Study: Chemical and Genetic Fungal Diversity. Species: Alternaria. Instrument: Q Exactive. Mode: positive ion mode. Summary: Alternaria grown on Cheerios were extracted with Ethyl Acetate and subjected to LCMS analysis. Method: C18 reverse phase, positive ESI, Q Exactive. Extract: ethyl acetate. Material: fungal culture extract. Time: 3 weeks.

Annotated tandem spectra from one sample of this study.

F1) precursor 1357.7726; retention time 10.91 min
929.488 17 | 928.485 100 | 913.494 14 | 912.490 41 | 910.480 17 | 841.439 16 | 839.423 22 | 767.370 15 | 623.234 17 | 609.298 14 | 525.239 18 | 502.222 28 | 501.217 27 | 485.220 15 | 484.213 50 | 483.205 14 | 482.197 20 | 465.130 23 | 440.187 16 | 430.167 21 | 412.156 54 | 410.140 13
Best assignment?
No confident match or formula.

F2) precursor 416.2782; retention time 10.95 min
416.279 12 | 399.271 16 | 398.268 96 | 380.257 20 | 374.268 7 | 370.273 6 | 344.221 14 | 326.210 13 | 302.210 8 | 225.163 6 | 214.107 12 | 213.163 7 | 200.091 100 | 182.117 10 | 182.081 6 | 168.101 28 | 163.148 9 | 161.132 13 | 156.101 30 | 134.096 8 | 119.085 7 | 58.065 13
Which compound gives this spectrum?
Level 3: related to the [M+H]+ ion of a known compound, CCC(C)c1c(O)c(C(=O)C2C3C(C)CC(C)CC3C=CC2C2(C)OC2C)c(O)n1C, with -CH2 (-14.0157 Da). (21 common, 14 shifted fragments) That gives C25H37NO4 ([M+H]+). Likely change: one CH2 fewer (demethylated form or lower homolog). The scaffold is a hypothesis.
Peak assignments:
  416.279 precursor
  398.268 C25H36NO3+ (H2O lost)
  380.257 C25H34NO2+ (2 H2O lost)
  374.268 C23H36NO3+ (C2H2O lost)
  370.273 C24H36NO2+ (CH2O2 lost)
  344.221 C21H30NO3+ (C4H8O lost)
  326.210 C21H28NO2+ (C4H10O2 lost)
  302.210 C19H28NO2+
  225.163 C17H21+
  214.107 C10H16NO4+
  213.163 C16H21+
  200.091 C9H14NO4+
  182.117 C10H16NO2+
  182.081 C9H12NO3+
  168.101 C9H14NO2+
  163.148 C12H19+
  161.132 C12H17+
  156.101 C8H14NO2+
  119.085 C9H11+

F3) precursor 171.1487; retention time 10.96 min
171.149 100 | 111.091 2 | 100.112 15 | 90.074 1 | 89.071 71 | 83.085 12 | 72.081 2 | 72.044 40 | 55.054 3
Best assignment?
Ion C9H19N2O+, likely [M+H]+ of C9H18N2O; structure open.
Peak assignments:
  171.149 precursor
  100.112 C6H14N+ (C3H5NO lost)
  89.071 C3H9N2O+ (C6H10 lost)
  83.085 C6H11+ (C3H8N2O lost)
  72.044 C3H6NO+ (C6H13N lost)
  55.054 C4H7+
Possible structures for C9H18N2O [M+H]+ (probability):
  3-Cyclohexyl-1,1-dimethylurea, CN(C)C(=O)NC1CCCCC1: 0.28
  other: 0.72

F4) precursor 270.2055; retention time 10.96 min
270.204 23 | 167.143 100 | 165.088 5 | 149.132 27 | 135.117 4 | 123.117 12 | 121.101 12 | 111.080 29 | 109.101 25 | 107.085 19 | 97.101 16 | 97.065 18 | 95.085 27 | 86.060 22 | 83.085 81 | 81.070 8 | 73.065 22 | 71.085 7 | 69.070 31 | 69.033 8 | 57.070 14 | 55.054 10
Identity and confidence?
Composition C15H28NO3+; not identified further.
Peak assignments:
  270.204 precursor
  167.143 C11H19O+
  149.132 C11H17+
  135.117 C10H15+
  111.080 C7H11O+
  109.101 C8H13+
  107.085 C8H11+
  97.101 C7H13+
  97.065 C6H9O+
  95.085 C7H11+
  86.060 C4H8NO+
  83.085 C6H11+
  81.070 C6H9+
  73.065 C4H9O+
  71.085 C5H11+
  69.070 C5H9+
  69.033 C4H5O+
  57.070 C4H9+
  55.054 C4H7+

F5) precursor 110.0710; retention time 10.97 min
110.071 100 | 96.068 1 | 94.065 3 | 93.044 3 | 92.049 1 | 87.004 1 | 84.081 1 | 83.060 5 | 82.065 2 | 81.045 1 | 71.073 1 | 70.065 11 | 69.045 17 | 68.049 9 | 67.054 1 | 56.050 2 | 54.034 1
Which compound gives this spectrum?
Composition C5H8N3+; not identified further.
Peak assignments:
  110.071 precursor
  93.044 C5H5N2+ (NH3 lost)
  83.060 C4H7N2+ (HCN lost)
  81.045 C4H5N2+ (CH3N lost)
  70.065 C4H8N+ (CN2 lost)
  69.045 C3H5N2+ (C2H3N lost)
  68.049 C4H6N+ (CH2N2 lost)
  56.050 C3H6N+ (C2H2N2 lost)

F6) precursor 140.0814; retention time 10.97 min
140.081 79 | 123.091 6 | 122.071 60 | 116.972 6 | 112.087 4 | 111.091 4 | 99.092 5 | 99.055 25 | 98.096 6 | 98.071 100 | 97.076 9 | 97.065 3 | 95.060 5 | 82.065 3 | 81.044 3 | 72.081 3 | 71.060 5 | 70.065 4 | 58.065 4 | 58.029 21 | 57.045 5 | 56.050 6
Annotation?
Ion C6H10N3O+, likely [M+H]+ of C6H9N3O; structure open.
Peak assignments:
  140.081 precursor
  122.071 C6H8N3+ (H2O lost)
  99.055 C4H7N2O+ (C2H3N lost)
  98.071 C4H8N3+ (C2H2O lost)
  97.076 C5H9N2+ (HNCO lost)
  95.060 C5H7N2+ (CH3NO lost)
  71.060 C3H7N2+ (C3H3NO lost)
  58.065 C3H8N+ (C3H2N2O lost)
  58.029 C2H4NO+ (C4H6N2 lost)
  57.045 C2H5N2+ (C4H5NO lost)
  56.050 C3H6N+ (C3H4N2O lost)

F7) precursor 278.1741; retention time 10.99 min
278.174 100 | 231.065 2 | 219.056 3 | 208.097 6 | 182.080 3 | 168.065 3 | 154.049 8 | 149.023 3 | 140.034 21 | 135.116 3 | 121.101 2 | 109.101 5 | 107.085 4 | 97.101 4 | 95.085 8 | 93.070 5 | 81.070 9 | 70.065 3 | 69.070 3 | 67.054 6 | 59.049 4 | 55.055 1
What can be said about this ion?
Ion C16H24NO3+, likely [M+H]+ of C16H23NO3; structure open.
Peak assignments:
  278.174 precursor
  208.097 C11H14NO3+ (C5H10 lost)
  182.080 C9H12NO3+ (C7H12 lost)
  168.065 C8H10NO3+
  154.049 C7H8NO3+
  149.023 C8H5O3+
  140.034 C6H6NO3+
  135.116 C10H15+
  109.101 C8H13+
  107.085 C8H11+
  97.101 C7H13+
  95.085 C7H11+
  93.070 C7H9+
  81.070 C6H9+
  70.065 C4H8N+
  69.070 C5H9+
  67.054 C5H7+
  59.049 C3H7O+
  55.055 C4H7+
Possible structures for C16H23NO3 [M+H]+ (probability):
  Cordypyridone B, C=CC1(C)CC(C)CC(C)C1c1c(O)ccn(O)c1=O: 0.18
  CC1CC(C)C2c3c(ccn(O)c3=O)OC(C)C2(C)C1: 0.08
  Asperpyridone A, COn1ccc2c(c1=O)C1C(C)CC(C)CC1C(C)O2: 0.04
  Hypocrellutin A, CC1CC(C)C2c3c(ccn(O)c3=O)OC(C)(C1)C2C: 0.04
  Methyl pyridoxatin, C=CC1CC(C)CC(C)C1c1c(O)ccn(OC)c1=O: 0.03
  other: 0.63

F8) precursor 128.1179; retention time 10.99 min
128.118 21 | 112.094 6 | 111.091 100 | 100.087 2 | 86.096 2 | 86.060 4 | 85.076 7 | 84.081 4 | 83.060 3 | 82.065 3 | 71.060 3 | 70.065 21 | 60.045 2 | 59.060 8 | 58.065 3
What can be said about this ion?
Composition C6H14N3+; not identified further.
Peak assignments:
  128.118 precursor
  111.091 C6H11N2+ (NH3 lost)
  85.076 C4H9N2+ (C2H5N lost)
  84.081 C5H10N+ (CH4N2 lost)
  70.065 C4H8N+ (C2H6N2 lost)
  59.060 C2H7N2+ (C4H7N lost)
Possible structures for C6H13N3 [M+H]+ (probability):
  2-(2-methyl-4,5-dihydroimidazol-1-yl)ethanamine, CC1=NCCN1CCN: 0.10
  other: 0.90

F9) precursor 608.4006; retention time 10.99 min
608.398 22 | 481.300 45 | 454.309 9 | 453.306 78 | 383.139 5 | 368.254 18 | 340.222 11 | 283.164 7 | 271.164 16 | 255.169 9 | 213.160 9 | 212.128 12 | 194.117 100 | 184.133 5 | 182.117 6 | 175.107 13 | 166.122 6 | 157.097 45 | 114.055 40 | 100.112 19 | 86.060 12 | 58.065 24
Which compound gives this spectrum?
Ion C31H54N5O7+, likely [M+H]+ of C31H53N5O7; structure open. Likely class: Peptidomimetics.
Peak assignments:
  608.398 precursor
  481.300 C24H41N4O6+
  453.306 C23H41N4O5+
  368.254 C19H34N3O4+
  340.222 C17H30N3O4+
  283.164 C14H23N2O4+
  271.164 C13H23N2O4+
  255.169 C13H23N2O3+
  212.128 C11H18NO3+
  194.117 C11H16NO2+
  184.133 C10H18NO2+
  182.117 C10H16NO2+
  175.107 C7H15N2O3+
  166.122 C10H16NO+
  157.097 C7H13N2O2+
  114.055 C5H8NO2+
  100.112 C6H14N+
  86.060 C4H8NO+
  58.065 C3H8N+
Possible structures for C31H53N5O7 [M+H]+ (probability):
  CCC(C)C1NC(=O)C2CCCN2C(=O)C(C(C)CC)OC(=O)CCNC(=O)C(C)N(C)C(=O)C(C(C)CC)N(C)C1=O: 0.07
  CCC(C)C1N=C(O)C2CCCN2C(=O)C(CC(C)C)OC(=O)CCN=C(O)C(C)N(C)C(=O)C(C(C)CC)N(C)C1=O: 0.06
  other: 0.87

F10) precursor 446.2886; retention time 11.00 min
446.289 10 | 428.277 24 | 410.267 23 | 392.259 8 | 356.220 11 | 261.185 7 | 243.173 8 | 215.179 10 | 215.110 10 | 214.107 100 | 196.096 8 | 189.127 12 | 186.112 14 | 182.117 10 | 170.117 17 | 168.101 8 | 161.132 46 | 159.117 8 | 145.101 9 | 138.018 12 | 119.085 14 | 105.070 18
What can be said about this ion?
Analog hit: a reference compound | CCC(C)c1c(O)c(C(=O)C2C3C(C)CC(C)CC3C=CC2C2(C)OC2C)c(O)n1C | [M+H]+ | delta +15.9949 | +O. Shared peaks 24, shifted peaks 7. Likely C26H39NO5, observed as [M+H]+. The scaffold is a hypothesis.
Peak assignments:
  446.289 precursor
  428.277 C26H38NO4+ (H2O lost)
  410.267 C26H36NO3+ (2 H2O lost)
  261.185 C17H25O2+
  243.173 C17H23O+
  215.179 C16H23+
  214.107 C10H16NO4+
  196.096 C10H14NO3+
  189.127 C13H17O+
  186.112 C9H16NO3+
  182.117 C10H16NO2+
  170.117 C9H16NO2+
  168.101 C9H14NO2+
  161.132 C12H17+
  159.117 C12H15+
  145.101 C11H13+
  119.085 C9H11+
  105.070 C8H9+

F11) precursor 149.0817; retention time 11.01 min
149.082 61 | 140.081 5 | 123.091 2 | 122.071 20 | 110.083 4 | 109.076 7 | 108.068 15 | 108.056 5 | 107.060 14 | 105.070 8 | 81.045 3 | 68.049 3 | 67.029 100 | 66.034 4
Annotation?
Composition C7H9N4+; not identified further.
Peak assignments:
  149.082 precursor
  122.071 C6H8N3+ (HCN lost)
  109.076 C6H9N2+ (CN2 lost)
  108.068 C6H8N2+•
  108.056 C5H6N3+ (C2H3N lost)
  107.060 C6H7N2+ (CH2N2 lost)
  67.029 C3H3N2+ (C4H6N2 lost)

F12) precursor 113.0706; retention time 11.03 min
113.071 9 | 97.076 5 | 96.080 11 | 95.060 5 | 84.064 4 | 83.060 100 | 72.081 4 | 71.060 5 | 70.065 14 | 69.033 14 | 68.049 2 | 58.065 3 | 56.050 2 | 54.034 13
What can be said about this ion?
Composition C5H9N2O+; not identified further.
Peak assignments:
  113.071 precursor
  95.060 C5H7N2+ (H2O lost)
  83.060 C4H7N2+ (CH2O lost)
  71.060 C3H7N2+ (C2H2O lost)
  70.065 C4H8N+ (HNCO lost)
  69.033 C4H5O+ (CH4N2 lost)
  54.034 C3H4N+ (C2H5NO lost)

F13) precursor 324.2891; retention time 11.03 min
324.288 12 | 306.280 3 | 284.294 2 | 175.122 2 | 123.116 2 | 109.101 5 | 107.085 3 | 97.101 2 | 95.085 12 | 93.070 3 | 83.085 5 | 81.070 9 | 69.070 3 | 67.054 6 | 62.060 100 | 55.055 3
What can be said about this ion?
[M+H]+ of NAE 18:2, C20H37NO2.
Peak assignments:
  324.288 precursor
  109.101 C8H13+
  95.085 C7H11+
  83.085 C6H11+
  81.070 C6H9+
  67.054 C5H7+
  62.060 C2H8NO+

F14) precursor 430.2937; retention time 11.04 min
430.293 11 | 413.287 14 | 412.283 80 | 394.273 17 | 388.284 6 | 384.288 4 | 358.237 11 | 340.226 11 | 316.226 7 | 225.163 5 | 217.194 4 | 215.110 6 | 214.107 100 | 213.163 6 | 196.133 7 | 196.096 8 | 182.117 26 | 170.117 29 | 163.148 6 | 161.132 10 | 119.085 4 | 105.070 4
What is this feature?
Level 2: C26H39NO4 | [M+H]+ | O1C(C)C1(C)C1C=CC2CC(C)CC(C)C2C1C(=O)c1c(O)c(C(C)CC)n(C)c1O.
Peak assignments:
  430.293 precursor
  412.283 C26H38NO3+ (H2O lost)
  394.273 C26H36NO2+ (2 H2O lost)
  388.284 C24H38NO3+ (C2H2O lost)
  384.288 C25H38NO2+ (CH2O2 lost)
  358.237 C22H32NO3+ (C4H8O lost)
  340.226 C22H30NO2+ (C4H10O2 lost)
  316.226 C20H30NO2+
  225.163 C17H21+
  217.194 C16H25+
  214.107 C10H16NO4+
  213.163 C16H21+
  196.133 C11H18NO2+
  196.096 C10H14NO3+
  182.117 C10H16NO2+
  170.117 C9H16NO2+
  163.148 C12H19+
  161.132 C12H17+
  119.085 C9H11+
  105.070 C8H9+

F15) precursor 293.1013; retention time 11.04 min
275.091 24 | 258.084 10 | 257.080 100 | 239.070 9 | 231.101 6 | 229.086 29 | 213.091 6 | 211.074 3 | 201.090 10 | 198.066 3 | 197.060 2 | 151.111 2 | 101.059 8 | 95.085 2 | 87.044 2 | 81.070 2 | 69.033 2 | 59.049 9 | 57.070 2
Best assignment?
Putatively Altenuene (C15H16O6, [M+H]+): OC1CC2(C)OC(=O)c3c(O)cc(OC)cc3C2=CC1O.
Peak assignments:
  275.091 C15H15O5+ (H2O lost)
  257.080 C15H13O4+ (2 H2O lost)
  239.070 C15H11O3+ (3 H2O lost)
  231.101 C14H15O3+ (CH2O3 lost)
  229.086 C14H13O3+ (CH2O2 + H2O lost)
  213.091 C14H13O2+ (CH4O4 lost)
  211.074 C14H11O2+ (CH6O4 lost)
  201.090 C13H13O2+ (C2H4O4 lost)
  69.033 C4H5O+

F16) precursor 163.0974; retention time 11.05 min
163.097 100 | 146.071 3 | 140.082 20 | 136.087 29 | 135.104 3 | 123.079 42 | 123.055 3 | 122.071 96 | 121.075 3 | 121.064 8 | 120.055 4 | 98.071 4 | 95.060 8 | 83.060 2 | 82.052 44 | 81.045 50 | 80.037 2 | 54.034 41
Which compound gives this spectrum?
Composition C8H11N4+; not identified further.
Peak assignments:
  163.097 precursor
  136.087 C7H10N3+ (HCN lost)
  123.079 C6H9N3+•
  122.071 C6H8N3+ (C2H3N lost)
  98.071 C4H8N3+ (C4H3N lost)
  95.060 C5H7N2+ (C3H4N2 lost)
  81.045 C4H5N2+ (C4H6N2 lost)
  54.034 C3H4N+

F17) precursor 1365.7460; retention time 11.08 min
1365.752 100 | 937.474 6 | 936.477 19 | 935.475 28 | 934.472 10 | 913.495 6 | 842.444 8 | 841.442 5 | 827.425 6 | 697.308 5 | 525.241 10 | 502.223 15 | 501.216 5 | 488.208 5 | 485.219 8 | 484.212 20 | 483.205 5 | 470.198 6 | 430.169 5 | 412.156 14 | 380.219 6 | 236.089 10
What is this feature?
No confident match or formula.

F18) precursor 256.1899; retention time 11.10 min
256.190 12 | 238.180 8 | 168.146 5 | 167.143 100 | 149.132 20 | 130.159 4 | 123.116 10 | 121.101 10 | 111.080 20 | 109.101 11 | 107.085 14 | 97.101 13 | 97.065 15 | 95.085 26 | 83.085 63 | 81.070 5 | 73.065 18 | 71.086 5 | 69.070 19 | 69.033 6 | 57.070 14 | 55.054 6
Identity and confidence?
Composition C14H26NO3+; not identified further.
Peak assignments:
  256.190 precursor
  238.180 C14H24NO2+ (H2O lost)
  167.143 C11H19O+ (C3H7NO2 lost)
  149.132 C11H17+
  111.080 C7H11O+
  109.101 C8H13+
  107.085 C8H11+
  97.101 C7H13+
  97.065 C6H9O+
  95.085 C7H11+
  83.085 C6H11+
  81.070 C6H9+
  73.065 C4H9O+
  71.086 C5H11+
  69.070 C5H9+
  69.033 C4H5O+
  57.070 C4H9+
  55.054 C4H7+

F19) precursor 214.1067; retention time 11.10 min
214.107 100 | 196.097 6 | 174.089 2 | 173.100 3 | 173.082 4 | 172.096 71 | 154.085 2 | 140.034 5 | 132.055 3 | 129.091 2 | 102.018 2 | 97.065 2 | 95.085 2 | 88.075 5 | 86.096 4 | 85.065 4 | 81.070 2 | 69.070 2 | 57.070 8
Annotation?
Composition C10H16NO4+; not identified further.
Peak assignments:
  214.107 precursor
  196.097 C10H14NO3+ (H2O lost)
  172.096 C8H14NO3+ (C2H2O lost)
  140.034 C6H6NO3+ (C4H10O lost)
  88.075 C4H10NO+
  86.096 C5H12N+
  85.065 C5H9O+
  57.070 C4H9+

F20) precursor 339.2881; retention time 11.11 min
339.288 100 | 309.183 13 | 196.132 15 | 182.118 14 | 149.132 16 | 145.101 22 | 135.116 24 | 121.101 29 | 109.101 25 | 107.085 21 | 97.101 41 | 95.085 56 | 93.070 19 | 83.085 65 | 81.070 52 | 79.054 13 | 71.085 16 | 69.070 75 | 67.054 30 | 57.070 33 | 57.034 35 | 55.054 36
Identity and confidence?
Composition C21H39O3+; not identified further. Likely class: Glycerolipids.
Peak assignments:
  339.288 precursor
  149.132 C11H17+
  145.101 C11H13+
  135.116 C10H15+
  109.101 C8H13+
  107.085 C8H11+
  97.101 C7H13+
  95.085 C7H11+
  93.070 C7H9+
  83.085 C6H11+
  81.070 C6H9+
  79.054 C6H7+
  71.085 C5H11+
  69.070 C5H9+
  67.054 C5H7+
  57.070 C4H9+
  57.034 C3H5O+
  55.054 C4H7+

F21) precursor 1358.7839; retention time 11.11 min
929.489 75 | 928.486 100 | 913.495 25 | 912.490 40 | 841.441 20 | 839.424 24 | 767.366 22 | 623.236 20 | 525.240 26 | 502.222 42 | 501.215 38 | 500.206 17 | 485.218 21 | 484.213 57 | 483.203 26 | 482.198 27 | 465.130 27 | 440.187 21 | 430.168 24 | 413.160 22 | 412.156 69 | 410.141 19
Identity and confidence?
No annotation.

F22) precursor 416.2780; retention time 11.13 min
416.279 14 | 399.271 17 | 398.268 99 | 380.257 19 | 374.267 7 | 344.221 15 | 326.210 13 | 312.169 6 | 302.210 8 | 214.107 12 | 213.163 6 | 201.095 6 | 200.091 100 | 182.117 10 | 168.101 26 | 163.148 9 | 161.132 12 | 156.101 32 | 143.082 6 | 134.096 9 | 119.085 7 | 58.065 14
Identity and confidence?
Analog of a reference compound (CCC(C)c1c(O)c(C(=O)C2C3C(C)CC(C)CC3C=CC2C2(C)OC2C)c(O)n1C); mass difference -14.0157, -CH2. 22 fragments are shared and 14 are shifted. Likely C25H37NO4, observed as [M+H]+. Most simply one CH2 fewer (demethylated form or lower homolog), position undetermined. The formula is firmer than the structure.
Peak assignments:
  416.279 precursor
  398.268 C25H36NO3+ (H2O lost)
  380.257 C25H34NO2+ (2 H2O lost)
  374.267 C23H36NO3+ (C2H2O lost)
  344.221 C21H30NO3+ (C4H8O lost)
  326.210 C21H28NO2+ (C4H10O2 lost)
  302.210 C19H28NO2+
  214.107 C10H16NO4+
  213.163 C16H21+
  200.091 C9H14NO4+
  182.117 C10H16NO2+
  168.101 C9H14NO2+
  163.148 C12H19+
  161.132 C12H17+
  156.101 C8H14NO2+
  119.085 C9H11+

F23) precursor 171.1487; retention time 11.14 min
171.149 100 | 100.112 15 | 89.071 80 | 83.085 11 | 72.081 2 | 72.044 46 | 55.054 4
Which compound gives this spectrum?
Ion C9H19N2O+, likely [M+H]+ of C9H18N2O; structure open.
Peak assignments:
  171.149 precursor
  100.112 C6H14N+ (C3H5NO lost)
  89.071 C3H9N2O+ (C6H10 lost)
  83.085 C6H11+ (C3H8N2O lost)
  72.044 C3H6NO+ (C6H13N lost)
  55.054 C4H7+
Possible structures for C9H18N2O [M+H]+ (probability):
  3-Cyclohexyl-1,1-dimethylurea, CN(C)C(=O)NC1CCCCC1: 0.28
  other: 0.72

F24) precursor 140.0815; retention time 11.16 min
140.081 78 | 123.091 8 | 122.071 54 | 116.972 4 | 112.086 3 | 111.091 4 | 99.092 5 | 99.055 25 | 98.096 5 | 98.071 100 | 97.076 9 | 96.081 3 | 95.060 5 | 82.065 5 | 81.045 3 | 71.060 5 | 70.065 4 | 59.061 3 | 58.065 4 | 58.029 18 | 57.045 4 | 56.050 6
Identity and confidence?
Ion C6H10N3O+, likely [M+H]+ of C6H9N3O; structure open.
Peak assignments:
  140.081 precursor
  122.071 C6H8N3+ (H2O lost)
  99.055 C4H7N2O+ (C2H3N lost)
  98.071 C4H8N3+ (C2H2O lost)
  97.076 C5H9N2+ (HNCO lost)
  95.060 C5H7N2+ (CH3NO lost)
  82.065 C5H8N+ (CH2N2O lost)
  71.060 C3H7N2+ (C3H3NO lost)
  58.065 C3H8N+ (C3H2N2O lost)
  58.029 C2H4NO+ (C4H6N2 lost)
  56.050 C3H6N+ (C3H4N2O lost)

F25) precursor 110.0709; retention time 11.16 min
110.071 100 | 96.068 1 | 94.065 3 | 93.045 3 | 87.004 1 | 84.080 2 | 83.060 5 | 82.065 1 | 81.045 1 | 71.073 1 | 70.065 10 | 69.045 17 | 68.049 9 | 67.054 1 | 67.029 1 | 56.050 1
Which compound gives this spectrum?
Composition C5H8N3+; not identified further.
Peak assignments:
  110.071 precursor
  93.045 C5H5N2+ (NH3 lost)
  83.060 C4H7N2+ (HCN lost)
  81.045 C4H5N2+ (CH3N lost)
  70.065 C4H8N+ (CN2 lost)
  69.045 C3H5N2+ (C2H3N lost)
  68.049 C4H6N+ (CH2N2 lost)
  56.050 C3H6N+ (C2H2N2 lost)
